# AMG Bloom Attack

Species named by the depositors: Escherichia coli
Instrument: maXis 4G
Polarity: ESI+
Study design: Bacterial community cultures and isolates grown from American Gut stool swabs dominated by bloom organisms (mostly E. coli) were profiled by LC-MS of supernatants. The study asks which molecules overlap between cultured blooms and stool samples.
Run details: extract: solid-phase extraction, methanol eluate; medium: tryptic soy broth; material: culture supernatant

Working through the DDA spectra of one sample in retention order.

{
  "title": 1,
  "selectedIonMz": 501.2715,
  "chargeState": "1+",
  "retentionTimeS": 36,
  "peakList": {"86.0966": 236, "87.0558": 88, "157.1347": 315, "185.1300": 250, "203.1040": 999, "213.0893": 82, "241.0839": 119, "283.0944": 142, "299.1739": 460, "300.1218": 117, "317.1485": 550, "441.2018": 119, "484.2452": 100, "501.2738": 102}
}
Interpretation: Likely formula C21H36N6O8 ([M+H]+, ion C21H37N6O8+). Likely class: Polypeptides. (p = 1.00).
Assigned peaks: 299.1739 C18H23N2O2+; 283.0944 C12H15N2O6+; 157.1347 C8H17N2O+; 87.0558 C3H7N2O+; 86.0966 C5H12N+

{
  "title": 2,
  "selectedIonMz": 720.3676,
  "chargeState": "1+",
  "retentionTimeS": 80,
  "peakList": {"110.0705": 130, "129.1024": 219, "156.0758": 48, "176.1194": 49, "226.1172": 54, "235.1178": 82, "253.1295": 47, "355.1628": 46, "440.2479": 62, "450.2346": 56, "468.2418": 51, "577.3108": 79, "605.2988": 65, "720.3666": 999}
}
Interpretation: Likely formula C32H49N9O10 ([M+H]+, ion C32H50N9O10+). Likely class: Polypeptides. (p = 0.90).
Assigned peaks: 720.3666 precursor; 605.2988 C27H41N8O8+; 156.0758 C6H10N3O2+; 129.1024 C6H13N2O+; 110.0705 C5H8N3+

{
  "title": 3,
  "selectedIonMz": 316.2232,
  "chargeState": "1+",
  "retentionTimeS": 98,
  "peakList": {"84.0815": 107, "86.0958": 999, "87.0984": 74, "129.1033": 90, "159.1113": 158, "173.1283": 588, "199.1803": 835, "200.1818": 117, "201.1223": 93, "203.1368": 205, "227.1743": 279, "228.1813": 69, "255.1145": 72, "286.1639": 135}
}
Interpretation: Likely formula C15H29N3O4 ([M+H]+, ion C15H30N3O4+). (p = 0.94).
Assigned peaks: 227.1743 C12H23N2O2+; 203.1368 C9H19N2O3+; 201.1223 C9H17N2O3+; 199.1803 C11H23N2O+; 173.1283 C8H17N2O2+; 159.1113 C7H15N2O2+; 129.1033 C6H13N2O+; 86.0958 C5H12N+; 84.0815 C5H10N+

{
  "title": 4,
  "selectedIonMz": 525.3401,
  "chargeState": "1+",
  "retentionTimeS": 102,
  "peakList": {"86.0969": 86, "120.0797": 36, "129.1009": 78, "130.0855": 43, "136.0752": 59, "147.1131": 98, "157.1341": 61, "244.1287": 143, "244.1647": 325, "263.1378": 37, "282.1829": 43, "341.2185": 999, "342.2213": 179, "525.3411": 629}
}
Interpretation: Likely formula C25H44N6O6 ([M+H]+, ion C25H45N6O6+). Likely class: Polypeptides. (p = 0.97).
Assigned peaks: 525.3411 precursor; 341.2185 C16H29N4O4+; 244.1647 C11H22N3O3+; 244.1287 C10H18N3O4+; 157.1341 C8H17N2O+; 147.1131 C6H15N2O2+; 136.0752 C8H10NO+; 130.0855 C6H12NO2+; 129.1009 C6H13N2O+; 86.0969 C5H12N+
Structure candidates for C25H44N6O6 [M+H]+, most likely first: 11% CCC(C)C(NC(=O)C(C)N)C(=O)N1CCCC1C(=O)N1CCCC1C(=O)NC(CCCCN)C(=O)O (in silico); 5% CC(C)CC(NC(=O)C(C)N)C(=O)N1CCCC1C(=O)N1CCCC1C(=O)NC(CCCCN)C(=O)O (in silico); 84% none of these
